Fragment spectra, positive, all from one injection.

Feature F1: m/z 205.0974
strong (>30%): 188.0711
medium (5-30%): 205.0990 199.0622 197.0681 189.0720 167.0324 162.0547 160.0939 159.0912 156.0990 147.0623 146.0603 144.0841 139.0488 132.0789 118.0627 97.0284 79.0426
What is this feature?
Ion C11H13N2O2+, likely [M+H]+ of C11H12N2O2; structure open. Estimated probability 0.90. Elutes at 0.8 min.
Assigned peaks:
- 205.0990 C11H13N2O2+ precursor
- 188.0711 C11H10NO2+ (loss of NH3)
- 162.0547 C9H8NO2+ (loss of C2H5N)
- 159.0912 C10H11N2+ (loss of CH2O2)
- 146.0603 C9H8NO+ (loss of C2H5NO)
- 97.0284 C5H5O2+
Candidates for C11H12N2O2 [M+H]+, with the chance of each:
- Tryptophan, NC(Cc1c[nH]c2ccccc12)C(=O)O (0.26)
- 2-(1H-indol-3-ylmethylamino)acetic acid, O=C(O)CNCc1c[nH]c2ccccc12 (0.03)
- something else (0.71)

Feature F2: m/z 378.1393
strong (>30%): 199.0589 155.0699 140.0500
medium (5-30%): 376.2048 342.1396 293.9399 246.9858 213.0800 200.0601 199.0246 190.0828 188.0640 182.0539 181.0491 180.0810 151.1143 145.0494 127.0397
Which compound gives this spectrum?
Ion formula C15H24NO10+; adduct and structure open. Estimated probability 0.98. Elutes at 0.9 min.
Assigned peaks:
- 199.0589 C9H11O5+
- 181.0491 C9H9O4+
- 180.0810 C13H10N+
- 155.0699 C8H11O3+
- 145.0494 C6H9O4+

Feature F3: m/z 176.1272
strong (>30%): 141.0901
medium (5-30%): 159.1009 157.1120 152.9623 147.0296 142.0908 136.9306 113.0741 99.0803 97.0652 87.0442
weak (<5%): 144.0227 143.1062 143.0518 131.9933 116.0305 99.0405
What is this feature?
Ion C8H18NO3+, likely [M+NH4]+ of C8H14O3; structure open. Estimated probability 0.90. Elutes at 0.9 min.
Assigned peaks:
- 159.1009 C8H15O3+ (loss of NH3)
- 141.0901 C8H13O2+ (loss of H2O + NH3)
- 99.0803 C6H11O+ (loss of C2H7NO2)
- 97.0652 C6H9O+ (loss of C2H9NO2)
- 87.0442 C4H7O2+ (loss of C4H11NO)

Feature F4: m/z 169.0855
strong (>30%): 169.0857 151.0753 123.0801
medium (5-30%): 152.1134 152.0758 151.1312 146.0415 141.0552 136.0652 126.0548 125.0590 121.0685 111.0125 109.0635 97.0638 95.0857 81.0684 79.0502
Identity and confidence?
Ion formula C9H13O3+; adduct and structure open. Estimated probability 1.00. Elutes at 1.9 min.
Assigned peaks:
- 169.0857 C9H13O3+ precursor
- 151.0753 C9H11O2+ (loss of H2O)
- 141.0552 C7H9O3+ (loss of C2H4)
- 125.0590 C7H9O2+ (loss of C2H4O)
- 123.0801 C8H11O+ (loss of CH2O2)
- 97.0638 C6H9O+ (loss of C3H4O2)
- 95.0857 C7H11+ (loss of C2H2O3)

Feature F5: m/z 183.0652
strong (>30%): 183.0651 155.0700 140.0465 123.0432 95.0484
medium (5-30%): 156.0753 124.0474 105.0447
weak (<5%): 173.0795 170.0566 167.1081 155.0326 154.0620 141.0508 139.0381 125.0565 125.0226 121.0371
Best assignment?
Ion C9H11O4+, likely [M+H]+ of C9H10O4; structure open. Estimated probability 0.95. Elutes at 2.4 min.
Assigned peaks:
- 183.0651 C9H11O4+ precursor
- 155.0700 C8H11O3+ (loss of CO)
- 140.0465 C7H8O3+•
- 123.0432 C7H7O2+ (loss of C2H4O2)
- 95.0484 C6H7O+ (loss of C3H4O3)
Candidates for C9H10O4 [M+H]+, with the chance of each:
- Syringaldehyde, COc1cc(C=O)cc(OC)c1O (0.28)
- 5-hydroxy-2,4-dimethoxybenzaldehyde, COc1cc(OC)c(C=O)cc1O (0.03)
- 4-hydroxy-2,5-dimethoxybenzaldehyde, COc1cc(C=O)c(OC)cc1O (0.03)
- something else (0.66)

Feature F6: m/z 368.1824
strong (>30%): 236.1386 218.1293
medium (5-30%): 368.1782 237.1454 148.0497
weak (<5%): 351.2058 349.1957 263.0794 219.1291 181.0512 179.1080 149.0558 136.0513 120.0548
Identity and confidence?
Ion C17H26N3O6+, likely [M+H]+ of C17H25N3O6; structure open. Likely class: Pyrimidine nucleosides. Estimated probability 0.94. Elutes at 2.7 min.
Assigned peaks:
- 368.1782 C17H26N3O6+ precursor
- 236.1386 C12H18N3O2+
- 218.1293 C14H18O2+•
- 148.0497 C7H6N3O+
Candidates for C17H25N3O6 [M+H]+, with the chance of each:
- CCCCCC(O)c1cnc2ccn(C3OC(CO)C(O)C3O)c(=O)n12 (in silico) (0.15)
- something else (0.85)

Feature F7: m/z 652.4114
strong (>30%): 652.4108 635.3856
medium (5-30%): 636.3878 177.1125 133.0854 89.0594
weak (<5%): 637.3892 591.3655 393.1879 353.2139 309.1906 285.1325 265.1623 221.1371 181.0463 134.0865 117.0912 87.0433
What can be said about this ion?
C28H58O15, [M+NH4]+: HO-PEG14-OH or an isomer (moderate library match). C(COCCOCCOCCOCCOCCOCCOCCOCCOCCOCCO)OCCOCCOCCO. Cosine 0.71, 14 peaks. Elutes at 2.8 min.
Assigned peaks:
- 652.4108 C28H62NO15+ precursor
- 635.3856 C28H59O15+ (loss of NH3)
- 221.1371 C10H21O5+
- 177.1125 C8H17O4+
- 133.0854 C6H13O3+
- 117.0912 C6H13O2+
- 89.0594 C4H9O2+
- 87.0433 C4H7O2+

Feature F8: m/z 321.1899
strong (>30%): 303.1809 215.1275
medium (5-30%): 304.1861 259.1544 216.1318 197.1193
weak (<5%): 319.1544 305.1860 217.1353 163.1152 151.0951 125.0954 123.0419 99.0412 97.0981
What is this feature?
Ion C15H29O7+, likely [M+H]+ of C15H28O7; structure open. Estimated probability 0.97. Elutes at 3.3 min.
Assigned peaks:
- 303.1809 C15H27O6+ (loss of H2O)
- 259.1544 C13H23O5+ (loss of C2H6O2)
- 215.1275 C11H19O4+
Candidates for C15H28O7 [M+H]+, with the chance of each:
- O=C(O)CCCCCCCC(=O)OCCOCCOCCO (in silico) (0.20)
- O=C(CCCCCCCC(=O)OCCOCCO)OCCO (in silico) (0.03)
- something else (0.77)

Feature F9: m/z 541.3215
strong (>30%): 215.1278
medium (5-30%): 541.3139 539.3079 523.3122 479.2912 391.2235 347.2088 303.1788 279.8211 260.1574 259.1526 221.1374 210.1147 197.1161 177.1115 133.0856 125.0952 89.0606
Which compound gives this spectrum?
Ion C25H49O12+, likely [M+H]+ of C25H48O12; structure open. Estimated probability 0.92. Elutes at 3.7 min.
Assigned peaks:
- 523.3122 C25H47O11+ (loss of H2O)
- 303.1788 C15H27O6+
- 259.1526 C13H23O5+
- 221.1374 C10H21O5+
- 215.1278 C11H19O4+
- 197.1161 C11H17O3+
- 177.1115 C8H17O4+
- 133.0856 C6H13O3+
- 125.0952 C8H13O+
Candidates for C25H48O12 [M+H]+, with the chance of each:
- O=C(O)CCCCCCCC(=O)OCCOCCOCCOCCOCCOCCOCCOCCO (in silico) (0.19)
- something else (0.81)

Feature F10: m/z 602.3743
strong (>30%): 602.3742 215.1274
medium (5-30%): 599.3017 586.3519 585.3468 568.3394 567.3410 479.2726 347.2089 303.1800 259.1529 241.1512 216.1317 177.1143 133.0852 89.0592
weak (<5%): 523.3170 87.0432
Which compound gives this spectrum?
Ion C27H56NO13+, likely [M+NH4]+ of C27H52O13; structure open. Estimated probability 0.94. Elutes at 3.7 min.
Assigned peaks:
- 602.3742 C27H56NO13+ precursor
- 585.3468 C27H53O13+ (loss of NH3)
- 303.1800 C15H27O6+
- 259.1529 C13H23O5+
- 215.1274 C11H19O4+
- 133.0852 C6H13O3+
- 89.0592 C4H9O2+
- 87.0432 C4H7O2+
Candidates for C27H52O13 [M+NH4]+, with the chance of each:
- O=C(O)CCCCCCCC(=O)OCCOCCOCCOCCOCCOCCOCCOCCOCCO (in silico) (0.19)
- something else (0.81)

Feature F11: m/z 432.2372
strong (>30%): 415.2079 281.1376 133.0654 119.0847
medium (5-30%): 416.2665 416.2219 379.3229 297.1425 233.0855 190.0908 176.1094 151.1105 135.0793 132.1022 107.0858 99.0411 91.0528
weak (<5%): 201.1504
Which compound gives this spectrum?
Ion formula C23H31N5NaO2+; adduct and structure open. Estimated probability 0.91. Elutes at 5.0 min.
Assigned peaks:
- 415.2079 C23H28N4NaO2+ (loss of NH3)
- 151.1105 C10H15O+
- 135.0793 C9H11O+
- 133.0654 C9H9O+
- 132.1022 C6H14NO2+
- 119.0847 C9H11+
- 107.0858 C8H11+
- 99.0411 C3H8NaO2+

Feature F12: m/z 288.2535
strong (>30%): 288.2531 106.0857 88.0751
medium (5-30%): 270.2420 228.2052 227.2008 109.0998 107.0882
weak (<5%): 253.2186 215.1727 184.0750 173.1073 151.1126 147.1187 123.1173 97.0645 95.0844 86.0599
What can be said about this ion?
Tentative: Lauryl diethanolamide (C16H33NO3, [M+H]+), CCCCCCCCCCCC(=O)N(CCO)CCO, or a close isomer. Branching and double-bond position are not determined by this spectrum. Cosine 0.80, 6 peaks. Elutes at 5.1 min.
Assigned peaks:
- 288.2531 C16H34NO3+ precursor
- 270.2420 C16H32NO2+ (loss of H2O)
- 227.2008 C14H27O2+ (loss of C2H7NO)
- 106.0857 C4H12NO2+
- 95.0844 C7H11+
- 88.0751 C4H10NO+

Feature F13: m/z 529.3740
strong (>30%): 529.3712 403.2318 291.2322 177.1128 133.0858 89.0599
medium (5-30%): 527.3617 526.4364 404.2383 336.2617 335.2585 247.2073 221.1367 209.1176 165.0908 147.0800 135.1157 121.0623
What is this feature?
Ion C29H53O8+, likely [M+H]+ of C29H52O8; structure open. Estimated probability 0.91. Elutes at 6.3 min.
Assigned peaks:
- 529.3712 C29H53O8+ precursor
- 403.2318 C20H35O8+
- 335.2585 C21H35O3+
- 291.2322 C19H31O2+
- 209.1176 C12H17O3+
- 165.0908 C10H13O2+
- 147.0800 C10H11O+
- 135.1157 C10H15+
Candidates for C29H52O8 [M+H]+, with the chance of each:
- CCCCCCC(C)(C)c1ccc(OCCOCCOCCOCCOCCOCCOCCO)cc1 (0.09)
- CCCCCCCCCc1ccc(OCCOCCOCCOCCOCCOCCOCCO)cc1 (0.08)
- something else (0.83)
